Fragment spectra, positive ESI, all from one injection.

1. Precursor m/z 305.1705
58.065: 0.038,
70.065: 0.050 <C4H8N+>,
72.081: 0.057 <C4H10N+>,
82.065: 0.131 <C5H8N+>,
84.081: 0.090 <C5H10N+>,
86.096: 0.111 <C5H12N+>,
100.076: 1.000 <C5H10NO+>,
113.060: 0.078 <C6H9O2+>,
114.063: 0.052,
116.071: 0.066 <C5H10NO2+>,
128.071: 0.038,
132.102: 0.066 <C6H14NO2+>,
146.081: 0.356 <C6H12NO3+>,
259.165: 0.219 <C12H23N2O4+>,
287.160: 0.074 <C13H23N2O5+>,
305.171: 0.256 <C13H25N2O6+ precursor>
-> C13H25N2O6+; most likely C13H24N2O6 as [M+H]+. No structure assigned. Class: Carboxylic acids and derivatives. Retention time: 120 s.
Possible structures for C13H24N2O6 [M+H]+ (probability): CCC(C)C(NC(=O)C(NC(C)C(=O)O)C(C)O)C(=O)O (in silico) (5%); CCC(C)C(NC(=O)C(C)NC(C(=O)O)C(C)O)C(=O)O (in silico) (5%); none of these (90%)

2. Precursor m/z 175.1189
55.055: 0.105 <C4H7+>,
56.965: 0.168,
60.056: 0.448,
69.034: 0.119 <C4H5O+>,
70.065: 1.000 <C4H8N+>,
72.081: 0.167 <C4H10N+>,
75.026: 0.750,
84.960: 0.194,
85.028: 0.102 <C4H5O2+>,
87.044: 0.122 <C4H7O2+>,
88.022: 0.248,
91.054: 0.142,
113.060: 0.208,
116.071: 0.367 <C5H10NO2+>,
116.966: 0.124,
130.032: 0.174,
130.065: 0.105,
130.097: 0.160 <C5H12N3O+>,
144.978: 0.185,
156.975: 0.192,
158.092: 0.102 <C6H12N3O2+>,
175.120: 0.364 <C6H15N4O2+ precursor>
-> C6H15N4O2+; most likely C6H14N4O2 as [M+H]+. No structure assigned. Retention time: 125 s.
Possible structures for C6H14N4O2 [M+H]+ (probability): Arginine, NC(N)=NCCCC(N)C(=O)O (34%); none of these (66%)

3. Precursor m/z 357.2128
57.070: 0.044 <C4H9+>,
67.054: 0.081 <C5H7+>,
70.065: 1.000 <C4H8N+>,
72.081: 0.049 <C4H10N+>,
81.070: 0.089 <C6H9+>,
83.060: 0.144 <C4H7N2+>,
84.044: 0.165 <C4H6NO+>,
84.081: 0.143 <C5H10N+>,
86.096: 0.295 <C5H12N+>,
110.072: 0.086 <C5H8N3+>,
121.101: 0.037,
130.050: 0.043 <C5H8NO3+>,
130.065: 0.093 <C9H8N+>,
132.102: 0.143 <C6H14NO2+>,
147.076: 0.123 <C5H11N2O3+>,
181.097: 0.107 <C9H13N2O2+>,
208.109: 0.088 <C10H14N3O2+>,
209.093: 0.092 <C10H13N2O3+>,
215.139: 0.049 <C10H19N2O3+>,
244.129: 0.168 <C10H18N3O4+>,
339.203: 0.176 <C16H27N4O4+>,
357.215: 0.142 <C16H29N4O5+ precursor>
-> C16H29N4O5+; most likely C16H28N4O5 as [M+H]+. No structure assigned. Retention time: 126 s.
Possible structures for C16H28N4O5 [M+H]+ (probability): Gln-Pro-Ile, CCC(C)C(NC(=O)C1CCCN1C(=O)C(N)CCC(N)=O)C(=O)O (11%); Gln-Ile-Pro, CCC(C)C(NC(=O)C(N)CCC(N)=O)C(=O)N1CCCC1C(=O)O (6%); none of these (83%)

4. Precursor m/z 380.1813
70.065: 1.000 <C4H8N+>,
72.081: 0.046 <C4H10N+>,
74.060: 0.044 <C3H8NO+>,
136.076: 0.127 <C8H10NO+>,
199.108: 0.069 <C9H15N2O3+>,
217.118: 0.216 <C9H17N2O4+>,
261.123: 0.057 <C14H17N2O3+>,
279.135: 0.097 <C14H19N2O4+>,
380.181: 0.136 <C18H26N3O6+ precursor>
-> C18H26N3O6+; most likely C18H25N3O6 as [M+H]+. No structure assigned. Retention time: 131 s.
Possible structures for C18H25N3O6 [M+H]+ (probability): Tyr-Pro-Thr, CC(O)C(NC(=O)C1CCCN1C(=O)C(N)Cc1ccc(O)cc1)C(=O)O (49%); Thr-Pro-Tyr, CC(O)C(N)C(=O)N1CCCC1C(=O)NC(Cc1ccc(O)cc1)C(=O)O (4%); none of these (47%)

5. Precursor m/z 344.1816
70.065: 1.000 <C4H8N+>,
72.081: 0.044 <C4H10N+>,
84.045: 0.034,
84.081: 0.079 <C5H10N+>,
86.096: 0.206 <C5H12N+>,
110.071: 0.050 <C5H8N3+>,
112.051: 0.045 <C4H6N3O+>,
116.071: 0.054 <C5H10NO2+>,
185.093: 0.032,
211.144: 0.040,
231.098: 0.400 <C9H15N2O5+>,
344.181: 0.215 <C15H26N3O6+ precursor>
-> C15H26N3O6+; most likely C15H25N3O6 as [M+H]+. No structure assigned. Class: Polypeptides. Retention time: 132 s.
Possible structures for C15H25N3O6 [M+H]+ (probability): Ile-Asp-Pro, CCC(C)C(N)C(=O)NC(CC(=O)O)C(=O)N1CCCC1C(=O)O (49%); Leu-Asp-Pro, CC(C)CC(N)C(=O)NC(CC(=O)O)C(=O)N1CCCC1C(=O)O (11%); none of these (40%)

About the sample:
Source: Mus musculus
Mass spectrometer: Q Exactive
Preparation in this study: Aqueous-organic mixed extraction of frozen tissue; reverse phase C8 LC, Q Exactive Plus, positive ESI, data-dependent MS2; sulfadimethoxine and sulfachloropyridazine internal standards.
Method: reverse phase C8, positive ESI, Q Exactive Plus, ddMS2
Time: 89 days post infection
Material: colon contents
Treatment: uninfected control
Title: Mice GIMap Large-Intestine Positive
